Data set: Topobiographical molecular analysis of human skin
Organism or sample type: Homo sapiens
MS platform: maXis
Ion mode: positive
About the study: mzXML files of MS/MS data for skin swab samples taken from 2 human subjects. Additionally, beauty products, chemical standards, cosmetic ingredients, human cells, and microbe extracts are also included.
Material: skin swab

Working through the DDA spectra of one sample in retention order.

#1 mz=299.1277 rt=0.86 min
• 95.084,"96" (C7H11+)
• 105.032,"347" (C7H5O+)
• 106.040,"73"
• 169.016,"71"
• 177.089,"999" (C11H13O2+)
• 178.092,"243"
• 244.064,"71"
• 257.248,"361"
• 258.249,"144"
• 275.257,"110"
Annotation: Ion C18H19O4+, likely [M+H]+ of C18H18O4; structure open.
Chance of each structure for C18H18O4 [M+H]+: 4-benzoyloxybutyl benzoate, O=C(OCCCCOC(=O)c1ccccc1)c1ccccc1: 17% | 3-benzoyloxybutyl benzoate, CC(CCOC(=O)c1ccccc1)OC(=O)c1ccccc1: 9% | 3-benzoyloxybutan-2-yl benzoate, CC(OC(=O)c1ccccc1)C(C)OC(=O)c1ccccc1: 5% | 2-benzoyloxybutyl benzoate, CCC(COC(=O)c1ccccc1)OC(=O)c1ccccc1: 5% | not listed: 64%

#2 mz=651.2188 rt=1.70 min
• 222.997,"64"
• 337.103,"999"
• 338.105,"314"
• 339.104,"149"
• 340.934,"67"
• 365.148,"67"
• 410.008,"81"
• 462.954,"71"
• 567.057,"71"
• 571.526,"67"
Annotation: Ion formula C36H36NaO10+; adduct and structure open.

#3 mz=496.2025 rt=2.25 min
• 125.059,"136" (C7H9O2+)
• 153.054,"222" (C8H9O3+)
• 154.063,"155" (C11H8N+)
• 185.080,"999" (C9H13O4+)
• 186.085,"162"
• 209.078,"389" (C11H13O4+)
• 227.091,"241" (C11H15O5+)
• 281.100,"181"
• 299.110,"172" (C14H19O7+)
• 317.125,"203"
Annotation: Ion formula C20H34NO13+; adduct and structure open.

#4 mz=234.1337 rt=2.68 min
• 95.084,"76" (C7H11+)
• 111.044,"110" (C6H7O2+)
• 129.077,"66"
• 155.067,"130"
• 173.078,"276" (C8H13O4+ (C2H7NO lost))
• 201.113,"247"
• 217.105,"999" (C10H17O5+ (NH3 lost))
• 218.107,"81"
• 219.108,"66"
• 224.091,"103"
Annotation: Ion formula C10H20NO5+; adduct and structure open.

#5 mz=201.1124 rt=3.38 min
• 101.059,"225" (C5H9O2+)
• 111.043,"642" (C6H7O2+ (C4H10O2 lost))
• 112.045,"51"
• 129.053,"590" (C6H9O3+ (C4H8O lost))
• 130.057,"60"
• 137.095,"43" (C9H13O+ (CH2O2 + H2O lost))
• 147.065,"50" (C6H11O4+ (C4H6 lost))
• 155.103,"48"
• 183.100,"89" (C10H15O3+ (H2O lost))
• 201.111,"999" (precursor)
Annotation: Ion formula C10H17O4+; adduct and structure open.
Chance of each structure: 1,6-dioxacyclododecane-7,12-dione, O=C1CCCCC(=O)OCCCCO1 as [M+H]+: 39% | 2-methyl-1,5-dioxacycloundecane-6,11-dione, CC1CCOC(=O)CCCCC(=O)O1 as [M+H]+: 7% | 6-(2-hydroxybutoxy)-6-oxohexanoic acid, CCC(O)COC(=O)CCCCC(=O)O as [M+H-H2O]+: 6% | 3-methyl-1,5-dioxacycloundecane-6,11-dione, CC1COC(=O)CCCCC(=O)OC1 as [M+H]+: 5% | 2,3-dimethyl-1,4-dioxecane-5,10-dione, CC1OC(=O)CCCCC(=O)OC1C as [M+H]+: 4% | not listed: 39%

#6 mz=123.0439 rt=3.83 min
• 105.033,"487" (C7H5O+ (H2O lost))
• 106.035,"28"
• 107.040,"18"
• 123.043,"999" (precursor)
Annotation: Ion C7H7O2+, likely [M+H]+ of C7H6O2; structure open.

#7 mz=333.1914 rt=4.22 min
• 105.032,"133" (C7H5O+)
• 111.043,"71" (C6H7O2+)
• 115.075,"999" (C6H11O2+)
• 116.077,"80"
• 149.059,"329" (C9H9O2+)
• 150.060,"148"
• 201.111,"324" (C10H17O4+)
• 236.085,"88"
• 273.169,"160" (C14H25O5+ (C2H4O2 lost))
• 315.180,"121" (C16H27O6+ (H2O lost))
Annotation: Ion C16H29O7+, likely [M+H]+ of C16H28O7; structure open.

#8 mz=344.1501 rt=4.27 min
• 91.055,"81" (C7H7+)
• 105.033,"505" (C7H5O+)
• 106.035,"93"
• 141.092,"81" (C8H13O2+)
• 163.074,"999" (C10H11O2+)
• 164.078,"90"
• 199.081,"90"
• 240.090,"93"
• 327.070,"105"
• 344.147,"302" (precursor)
Annotation: Ion formula C19H22NO5+; adduct and structure open.

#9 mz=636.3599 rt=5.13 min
• 111.043,"282" (C6H7O2+)
• 129.054,"202" (C6H9O3+)
• 201.111,"858" (C10H17O4+)
• 273.168,"430" (C14H25O5+)
• 401.215,"976" (C20H33O8+)
• 473.273,"301" (C24H41O9+)
• 601.320,"999" (C30H49O12+ (H2O + NH3 lost))
• 602.326,"324"
• 619.328,"353" (C30H51O13+ (NH3 lost))
• 636.357,"226" (precursor)
Annotation: Ion C30H54NO13+, likely [M+NH4]+ of C30H50O13; structure open.
Chance of each structure for C30H50O13 [M+NH4]+: O=C(O)CCCCC(=O)OCCCCOC(=O)CCCCC(=O)OCCCCOC(=O)CCCCC(=O)OCCCCO (in silico): 10% | not listed: 90%

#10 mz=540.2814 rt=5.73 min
• 105.032,"246" (C7H5O+)
• 177.090,"999" (C11H13O2+)
• 178.093,"129"
• 201.111,"506" (C10H17O4+)
• 377.195,"514" (C21H29O6+)
• 378.197,"219"
• 395.203,"68" (C21H31O7+)
• 401.216,"176" (C20H33O8+)
• 505.239,"98" (C27H37O9+ (H2O + NH3 lost))
• 523.253,"93" (C27H39O10+ (NH3 lost))
Annotation: Ion C27H42NO10+, likely [M+NH4]+ of C27H38O10; structure open.

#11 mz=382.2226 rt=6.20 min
• 101.057,"52"
• 105.031,"212" (C7H5O+)
• 111.042,"81" (C6H7O2+)
• 129.056,"32"
• 171.101,"72" (C9H15O3+)
• 177.090,"999" (C11H13O2+)
• 178.093,"195"
• 243.159,"143" (C13H23O4+)
• 244.161,"72"
• 332.170,"34"
Annotation: Ion C20H32NO6+, likely [M+NH4]+ of C20H28O6; structure open.

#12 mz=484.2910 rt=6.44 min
• 105.032,"222" (C7H5O+)
• 123.042,"77" (C7H7O2+)
• 155.069,"80" (C8H11O3+)
• 163.133,"51" (C8H19O3+)
• 177.090,"999" (C11H13O2+)
• 178.093,"128"
• 255.160,"79" (C14H23O4+)
• 345.225,"156" (C18H33O6+)
• 349.163,"321"
• 484.288,"59" (precursor)
Annotation: Ion C25H42NO8+, likely [M+NH4]+ of C25H38O8; structure open.

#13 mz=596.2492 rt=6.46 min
• 105.033,"543" (C7H5O+)
• 149.058,"527" (C9H9O2+)
• 150.063,"128"
• 163.075,"999" (C10H11O2+)
• 164.079,"114"
• 193.086,"424" (C11H13O3+)
• 341.103,"396"
• 342.105,"155"
• 349.116,"132"
• 399.145,"167"
Annotation: Ion formula C32H38NO10+; adduct and structure open.

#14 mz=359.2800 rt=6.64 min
• 101.059,"115" (C5H9O2+)
• 105.031,"145" (C7H5O+)
• 111.043,"223" (C6H7O2+)
• 129.054,"999" (C6H9O3+)
• 163.073,"753" (C10H11O2+)
• 201.112,"348" (C10H17O4+)
• 215.127,"264" (C11H19O4+)
• 255.195,"141" (C15H27O3+)
• 269.207,"268" (C16H29O3+ (C4H10O2 lost))
• 341.268,"396" (C20H37O4+ (H2O lost))
Annotation: Ion C20H39O5+, likely [M+H]+ of C20H38O5; structure open.

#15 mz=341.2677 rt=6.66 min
• 103.056,"8" (C8H7+)
• 105.032,"64" (C7H5O+)
• 111.040,"12"
• 161.095,"14" (C11H13O+)
• 162.098,"10"
• 163.074,"122" (C10H11O2+)
• 205.122,"33"
• 252.143,"10"
• 265.256,"12"
• 341.266,"999" (precursor)
Annotation: Ion formula C20H37O4+; adduct and structure open. This ion alone may not settle the call.

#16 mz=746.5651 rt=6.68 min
• 221.139,"22" (C10H21O5+)
• 265.159,"19" (C19H21O+)
• 309.189,"17" (C14H29O7+)
• 315.287,"20" (C19H39O3+)
• 389.242,"19" (C27H33O2+)
• 547.327,"27" (C24H51O13+)
• 729.531,"135" (C37H77O13+ (NH3 lost))
• 730.535,"50"
• 731.541,"22"
• 746.560,"999" (precursor)
Annotation: Ion formula C37H80NO13+; adduct and structure open.

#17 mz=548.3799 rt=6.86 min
• 101.059,"192" (C5H9O2+)
• 111.043,"222" (C6H7O2+)
• 201.111,"332" (C10H17O4+)
• 273.168,"814" (C14H25O5+)
• 313.236,"999" (C18H33O4+)
• 314.239,"255"
• 401.215,"607"
• 513.341,"381" (C28H49O8+ (H2O + NH3 lost))
• 514.343,"159"
• 531.349,"447" (C28H51O9+ (NH3 lost))
Annotation: Ion C28H54NO9+, likely [M+NH4]+ of C28H50O9; structure open.

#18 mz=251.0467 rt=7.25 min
• 109.100,"55"
• 138.958,"55"
• 151.053,"63" (C12H7+ (H5O4P lost))
• 152.060,"127"
• 153.068,"95" (C12H9+ (H3PO4 lost))
• 154.066,"61"
• 157.004,"74" (C6H6O3P+ (C6H6O lost))
• 233.032,"98" (C12H10O3P+ (H2O lost))
• 249.025,"55"
• 251.045,"999" (precursor)
Annotation: Ion formula C12H12O4P+; adduct and structure open.

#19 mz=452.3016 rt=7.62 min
• 101.058,"25"
• 105.033,"153" (C7H5O+)
• 111.043,"28"
• 123.044,"32"
• 129.054,"68" (C6H9O3+)
• 177.090,"999" (C11H13O2+)
• 178.094,"104"
• 201.110,"30"
• 313.237,"98" (C18H33O4+)
• 413.185,"70"
Annotation: Ion C25H42NO6+, likely [M+NH4]+ of C25H38O6; structure open. Likely class: Benzene and substituted derivatives.

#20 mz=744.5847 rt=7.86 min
• 133.085,"28" (C6H13O3+)
• 177.111,"31" (C8H17O4+)
• 265.159,"20" (C19H21O+)
• 313.308,"44" (C20H41O2+)
• 314.313,"24"
• 357.334,"26" (C22H45O3+)
• 727.556,"163" (C38H79O12+ (NH3 lost))
• 728.559,"75"
• 729.559,"22"
• 744.582,"999" (precursor)
Annotation: Ion C38H82NO12+, likely [M+NH4]+ of C38H78O12; structure open.
Chance of each structure for C38H78O12 [M+NH4]+: CCCCCCCCCCCCCCCCOCCOCCOCCOCCOCCOCCOCCOCCOCCOCCOCCO: 49% | not listed: 51%

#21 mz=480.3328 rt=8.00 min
• 105.033,"194" (C7H5O+)
• 129.053,"29"
• 177.090,"999" (C11H13O2+)
• 178.093,"132"
• 239.148,"54" (C10H23O6+)
• 269.209,"65" (C16H29O3+)
• 341.267,"93" (C20H37O4+)
• 463.303,"40"
• 463.397,"222"
• 464.400,"70"
Annotation: Ion C27H46NO6+, likely [M+NH4]+ of C27H42O6; structure open.

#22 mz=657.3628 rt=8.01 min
• 105.033,"32" (C7H5O+)
• 111.043,"17"
• 177.091,"56" (C11H13O2+)
• 178.093,"12"
• 201.108,"11" (C8H18NaO4+)
• 315.234,"8"
• 377.197,"11" (C21H29O6+)
• 378.198,"15"
• 545.238,"9" (C27H38NaO10+)
• 657.360,"999" (precursor)
Annotation: Ion C35H54NaO10+, likely [M+Na]+ of C35H54O10; structure open. Likely class: Benzene and substituted derivatives. This ion alone may not settle the call.

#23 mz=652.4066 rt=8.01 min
• 105.033,"176" (C7H5O+)
• 177.090,"999" (C11H13O2+)
• 178.097,"170"
• 313.236,"583" (C18H33O4+)
• 314.238,"195"
• 377.193,"724" (C21H29O6+)
• 378.200,"162"
• 513.342,"223" (C28H49O8+)
• 635.375,"169" (C35H55O10+ (NH3 lost))
• 652.405,"199" (precursor)
Annotation: Ion C35H58NO10+, likely [M+NH4]+ of C35H54O10; structure open.

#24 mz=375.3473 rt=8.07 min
• 89.065,"53"
• 113.134,"53"
• 133.085,"306"
• 141.163,"53" (C10H21+)
• 151.095,"999" (C6H15O4+)
• 152.099,"115"
• 155.177,"82" (C11H23+)
• 177.166,"55"
• 373.275,"78"
• 375.351,"70"
Annotation: Ion C22H47O4+, likely [M+H]+ of C22H46O4; structure open. Likely class: Organooxygen compounds.
Chance of each structure for C22H46O4 [M+H]+: 2-[2-(2-hexadecoxyethoxy)ethoxy]ethanol, CCCCCCCCCCCCCCCCOCCOCCOCCO: 52% | 2-[2-[2-(2-hexyldecoxy)ethoxy]ethoxy]ethanol, CCCCCCCCC(CCCCCC)COCCOCCOCCO: 5% | not listed: 43%

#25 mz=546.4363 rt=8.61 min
• 201.111,"102" (C10H17O4+)
• 239.235,"56" (C16H31O+)
• 273.168,"182" (C14H25O5+)
• 274.171,"123"
• 311.293,"999" (C20H39O2+)
• 312.295,"246"
• 511.391,"102" (C30H55O6+ (H2O + NH3 lost))
• 512.406,"71"
• 529.415,"80"
• 543.394,"57"
Annotation: Ion C30H60NO7+, likely [M+NH4]+ of C30H56O7; structure open.

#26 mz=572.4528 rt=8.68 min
• 111.043,"114" (C6H7O2+)
• 121.098,"105"
• 201.110,"112" (C10H17O4+)
• 273.168,"237" (C14H25O5+)
• 274.169,"65"
• 337.309,"999" (C22H41O2+)
• 338.311,"263"
• 465.355,"65"
• 537.409,"159" (C32H57O6+ (H2O + NH3 lost))
• 555.426,"112" (C32H59O7+ (NH3 lost))
Annotation: Ion C32H62NO7+, likely [M+NH4]+ of C32H58O7; structure open.

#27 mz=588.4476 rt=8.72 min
• 101.058,"80" (C5H9O2+)
• 111.043,"112" (C6H7O2+)
• 129.052,"88" (C6H9O3+)
• 201.111,"185" (C10H17O4+)
• 241.177,"66" (C14H25O3+)
• 313.236,"999" (C18H33O4+)
• 314.241,"225"
• 329.159,"51"
• 459.293,"66" (C24H43O8+)
• 571.421,"125" (C32H59O8+ (NH3 lost))
Annotation: Ion C32H62NO8+, likely [M+NH4]+ of C32H58O8; structure open. Likely class: Fatty Acyls.

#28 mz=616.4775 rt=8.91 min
• 129.052,"412" (C6H9O3+)
• 173.153,"283" (C10H21O2+)
• 255.191,"380" (C15H27O3+)
• 327.251,"821" (C19H35O4+)
• 328.253,"315"
• 455.304,"307"
• 473.311,"453" (C25H45O8+)
• 599.450,"999" (C34H63O8+ (NH3 lost))
• 600.455,"275"
• 616.477,"251" (precursor)
Annotation: Ion C34H66NO8+, likely [M+NH4]+ of C34H62O8; structure open. Likely class: Fatty Acyls.

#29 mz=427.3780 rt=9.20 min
• 145.119,"51"
• 153.132,"53"
• 187.117,"51"
• 219.210,"53" (C16H27+)
• 265.254,"118" (C18H33O+)
• 309.277,"999" (C20H37O2+)
• 310.282,"288"
• 311.291,"47" (C20H39O2+)
• 407.082,"47"
• 425.285,"104"
Annotation: Ion C26H51O4+, likely [M+H]+ of C26H50O4; structure open. Likely class: Fatty Acyls.
Chance of each structure for C26H50O4 [M+H]+: 2-(2-butoxyethoxy)ethyl (Z)-octadec-9-enoate, CCCCCCCCC=CCCCCCCCC(=O)OCCOCCOCCCC: 48% | not listed: 52%
